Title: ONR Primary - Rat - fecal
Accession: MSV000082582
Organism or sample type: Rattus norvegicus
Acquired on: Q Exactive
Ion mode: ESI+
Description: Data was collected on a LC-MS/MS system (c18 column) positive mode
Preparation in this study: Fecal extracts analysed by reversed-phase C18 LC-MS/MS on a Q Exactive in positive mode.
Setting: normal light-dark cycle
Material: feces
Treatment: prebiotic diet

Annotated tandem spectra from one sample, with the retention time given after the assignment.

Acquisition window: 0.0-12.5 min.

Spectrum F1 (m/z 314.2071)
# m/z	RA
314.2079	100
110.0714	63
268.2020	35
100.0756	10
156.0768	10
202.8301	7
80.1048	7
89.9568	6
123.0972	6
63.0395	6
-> Ion formula C15H28N3O4+; adduct and structure open. Estimated probability 0.98. RT = 1.0 min.
Ranked candidates for C15H27N3O4 [M+H]+: CCCCCC(O)C(CCO)n1cnc(CC(N)C(=O)O)c1 (in silico) (0.15); something else (0.85)

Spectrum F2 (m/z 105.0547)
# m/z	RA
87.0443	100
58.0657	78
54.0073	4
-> C4H9O3+; most likely C4H8O3 as [M+H]+. No structure assigned. Estimated probability 0.94. RT = 1.8 min.
Ranked candidates for C4H8O3 [M+H]+: 4-Hydroxybutyric acid, O=C(O)CCCO (0.34); 1-methoxyprop-2-ene-1,1-diol, C=CC(O)(O)OC (0.06); but-3-ene-1,1,2-triol, C=CC(O)C(O)O (0.04); something else (0.56)

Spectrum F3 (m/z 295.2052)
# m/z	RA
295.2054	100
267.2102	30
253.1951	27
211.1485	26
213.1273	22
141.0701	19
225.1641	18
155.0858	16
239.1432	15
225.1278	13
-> Assigned ions: 267.2102 C20H27+, 253.1951 C19H25+. Ion formula C21H27O+; adduct and structure open. Estimated probability 0.92. RT = 4.3 min

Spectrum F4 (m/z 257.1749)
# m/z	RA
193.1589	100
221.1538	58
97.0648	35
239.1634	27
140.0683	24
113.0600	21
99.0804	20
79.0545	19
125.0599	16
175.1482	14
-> Ion formula C14H25O4+; adduct and structure open. Estimated probability 1.00. RT = 3.7 min

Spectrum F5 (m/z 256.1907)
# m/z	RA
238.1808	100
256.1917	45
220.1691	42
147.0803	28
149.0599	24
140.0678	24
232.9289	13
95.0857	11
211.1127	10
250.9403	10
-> Fragments: 238.1808 C14H24NO2+, 220.1691 C14H22NO+. Ion formula C14H26NO3+; adduct and structure open. Estimated probability 0.96. RT = 3.1 min

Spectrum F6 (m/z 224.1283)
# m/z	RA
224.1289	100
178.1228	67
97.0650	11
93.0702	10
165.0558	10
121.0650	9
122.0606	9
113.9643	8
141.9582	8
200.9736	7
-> Main product ions: 178.1228 C11H16NO+, 97.0650 C6H9O+. Ion formula C12H18NO3+; adduct and structure open. Estimated probability 0.97. RT = 2.6 min

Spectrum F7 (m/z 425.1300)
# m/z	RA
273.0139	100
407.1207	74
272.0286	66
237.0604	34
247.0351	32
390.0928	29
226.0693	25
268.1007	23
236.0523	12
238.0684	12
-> Formula only (level 4): C16H15F3N8O3, [M+H]+. RT = 2.0 min

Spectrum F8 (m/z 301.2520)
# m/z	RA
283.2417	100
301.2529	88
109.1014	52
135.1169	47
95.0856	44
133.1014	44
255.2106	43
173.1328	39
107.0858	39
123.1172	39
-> Fragments: 283.2417 C21H31+, 109.1014 C8H13+. Ion formula C21H33O+; adduct and structure open. Estimated probability 1.00. RT = 5.1 min

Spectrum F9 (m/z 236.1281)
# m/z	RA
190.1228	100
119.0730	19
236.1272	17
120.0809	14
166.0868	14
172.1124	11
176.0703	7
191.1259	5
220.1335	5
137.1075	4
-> Assigned ions: 190.1228 C12H16NO+, 166.0868 C9H12NO2+, 120.0809 C8H10N+. C13H18NO3+; most likely C13H17NO3 as [M+H]+. No structure assigned. Estimated probability 0.96. RT = 0.9 min.
Ranked candidates for C13H17NO3 [M+H]+: CC(=O)C(C)NC(Cc1ccccc1)C(=O)O (in silico) (0.19); something else (0.81)

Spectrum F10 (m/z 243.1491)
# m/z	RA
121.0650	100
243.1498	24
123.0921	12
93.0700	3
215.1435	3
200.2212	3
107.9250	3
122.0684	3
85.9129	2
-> Assigned ions: 123.0921 C7H11N2+, 121.0650 C8H9O+. C15H19N2O+; most likely C15H18N2O as [M+H]+. No structure assigned. Estimated probability 0.72. RT = 1.7 min

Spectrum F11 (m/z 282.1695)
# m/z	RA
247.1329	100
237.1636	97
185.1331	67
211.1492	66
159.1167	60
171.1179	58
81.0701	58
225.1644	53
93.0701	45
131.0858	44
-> Assigned ions: 247.1329 C15H19O3+, 185.1331 C14H17+, 171.1179 C13H15+, 159.1167 C12H15+. C15H24NO4+; most likely C15H20O4 as [M+NH4]+. No structure assigned. Estimated probability 0.96. RT = 4.0 min

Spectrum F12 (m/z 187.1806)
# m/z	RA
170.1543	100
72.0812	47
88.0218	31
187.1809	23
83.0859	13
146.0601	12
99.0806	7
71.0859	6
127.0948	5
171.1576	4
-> C10H23N2O+; most likely C10H22N2O as [M+H]+. No structure assigned. Likely class: Carboximidic acids and derivatives. Estimated probability 0.98. RT = 1.7 min.
Ranked candidates for C10H22N2O [M+H]+: N-(4-aminobutyl)-2,3-dimethylbutanamide, CC(C)C(C)C(=O)NCCCCN (0.08); N-(4-aminobutyl)-3-methylpentanamide, CCC(C)CC(=O)NCCCCN (in silico) (0.06); putrescine-C6:0, CCCCCC(=O)NCCCCN (in silico) (0.03); something else (0.83)

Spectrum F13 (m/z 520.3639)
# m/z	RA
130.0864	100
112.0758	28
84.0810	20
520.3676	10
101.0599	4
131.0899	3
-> Ion formula C30H50NO6+; adduct and structure open. Estimated probability 0.95. RT = 4.5 min

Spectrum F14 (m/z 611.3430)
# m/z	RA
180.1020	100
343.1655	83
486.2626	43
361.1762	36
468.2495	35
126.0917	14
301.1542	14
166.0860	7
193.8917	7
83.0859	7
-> C33H47N4O7+; most likely C33H46N4O7 as [M+H]+. No structure assigned. Estimated probability 0.90. RT = 4.7 min

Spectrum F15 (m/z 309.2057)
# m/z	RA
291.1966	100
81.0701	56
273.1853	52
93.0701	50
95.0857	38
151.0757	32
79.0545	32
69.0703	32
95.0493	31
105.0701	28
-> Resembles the [M+H-2H2O]+ spectrum of FA 18:2;O3 (m/z 293.2111); the precursor differs by +O. That gives C18H29O4+. Treat the relationship as a lead only. RT = 3.6 min

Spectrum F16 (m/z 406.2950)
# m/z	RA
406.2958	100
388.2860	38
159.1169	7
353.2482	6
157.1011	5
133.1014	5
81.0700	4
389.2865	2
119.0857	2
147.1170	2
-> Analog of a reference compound (COC(=O)CCC(C)C1CCC2C3CC(=O)C4CC(O)CCC4(C)C3CCC12C); mass difference +0.9952, +N -CH. Formula C24H39NO4, [M+H]+. The formula is firmer than the structure. RT = 3.8 min

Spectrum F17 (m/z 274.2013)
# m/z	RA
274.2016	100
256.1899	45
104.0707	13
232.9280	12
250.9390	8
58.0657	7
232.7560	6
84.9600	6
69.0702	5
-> Fragments: 256.1899 C14H26NO3+, 104.0707 C4H10NO2+, 58.0657 C3H8N+. Ion formula C14H28NO4+; adduct and structure open. Estimated probability 0.99. RT = 2.8 min

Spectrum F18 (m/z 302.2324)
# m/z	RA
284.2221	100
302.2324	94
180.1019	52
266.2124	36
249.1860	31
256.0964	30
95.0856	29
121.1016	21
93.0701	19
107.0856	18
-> Tentative composition C16H32NO4+. Estimated probability 0.78. RT = 3.1 min

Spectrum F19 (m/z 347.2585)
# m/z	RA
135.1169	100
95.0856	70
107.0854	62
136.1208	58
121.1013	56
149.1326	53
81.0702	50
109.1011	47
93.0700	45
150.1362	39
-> Fragment formulas: 135.1169 C10H15+, 95.0856 C7H11+. Ion formula C22H35O3+; adduct and structure open. Estimated probability 0.99. RT = 4.5 min

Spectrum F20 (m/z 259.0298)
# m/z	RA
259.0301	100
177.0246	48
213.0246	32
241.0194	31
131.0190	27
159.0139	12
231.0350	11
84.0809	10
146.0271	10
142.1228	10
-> Level 4: C10H11ClN2O2S | [M+H]+. RT = 0.4 min

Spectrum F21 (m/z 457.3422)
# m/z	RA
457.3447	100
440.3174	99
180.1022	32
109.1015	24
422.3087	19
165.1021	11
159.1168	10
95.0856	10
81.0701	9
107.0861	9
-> Main product ions: 440.3174 C28H42NO3+, 180.1022 C10H14NO2+. Ion formula C28H45N2O3+; adduct and structure open. Estimated probability 0.99. RT = 4.4 min

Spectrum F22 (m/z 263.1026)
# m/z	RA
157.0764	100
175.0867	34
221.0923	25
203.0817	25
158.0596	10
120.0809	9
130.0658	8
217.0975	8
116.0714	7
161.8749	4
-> C13H15N2O4+; most likely C13H14N2O4 as [M+H]+. No structure assigned. Estimated probability 0.99. RT = 2.1 min.
Ranked candidates for C13H14N2O4 [M+H]+: CC(=O)N1C(C(=O)O)CC2(O)c3ccccc3NC12 (0.40); 2-acetamido-3-(2-oxo-1,3-dihydroindol-3-yl)propanoic acid, CC(=O)NC(CC1C(=O)Nc2ccccc21)C(=O)O (0.16); something else (0.44)

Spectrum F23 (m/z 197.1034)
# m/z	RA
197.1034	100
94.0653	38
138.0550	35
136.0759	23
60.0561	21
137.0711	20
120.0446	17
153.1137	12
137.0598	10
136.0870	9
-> Peaks explained: 138.0550 C7H8NO2+, 137.0711 C7H9N2O+, 94.0653 C6H8N+. Tentative composition C8H13N4O2+. Estimated probability 0.75. RT = 0.6 min

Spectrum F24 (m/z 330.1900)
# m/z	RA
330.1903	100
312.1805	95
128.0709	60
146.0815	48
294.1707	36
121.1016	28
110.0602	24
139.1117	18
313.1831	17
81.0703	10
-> Formula C16H27NO6 ([M+H]+), rings plus double bonds: 4. No structure assigned. RT = 3.2 min

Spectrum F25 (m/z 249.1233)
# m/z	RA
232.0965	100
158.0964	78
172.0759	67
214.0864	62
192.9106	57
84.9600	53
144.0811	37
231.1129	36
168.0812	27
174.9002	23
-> C13H17N2O3+; most likely C13H16N2O3 as [M+H]+. No structure assigned. Estimated probability 0.76. RT = 1.1 min.
Ranked candidates for C13H16N2O3 [M+H]+: 2-amino-3-[2-(2-hydroxyethyl)-1H-indol-3-yl]propanoic acid, NC(Cc1c(CCO)[nH]c2ccccc12)C(=O)O (0.19); NC(CC12OCCC1Nc1ccccc12)C(=O)O (0.03); NC(CC12CCOC1Nc1ccccc12)C(=O)O (0.03); something else (0.75)

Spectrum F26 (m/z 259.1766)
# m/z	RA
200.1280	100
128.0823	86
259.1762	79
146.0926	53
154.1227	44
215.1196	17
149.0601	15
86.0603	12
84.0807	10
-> C11H23N4O3+; most likely C11H22N4O3 as [M+H]+. No structure assigned. Estimated probability 0.97. RT = 1.7 min

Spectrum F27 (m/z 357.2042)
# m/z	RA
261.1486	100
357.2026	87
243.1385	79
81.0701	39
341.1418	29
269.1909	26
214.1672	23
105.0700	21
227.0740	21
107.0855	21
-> C20H30NaO4+; most likely C20H30O4 as [M+Na]+. No structure assigned. Estimated probability 0.92. RT = 4.4 min
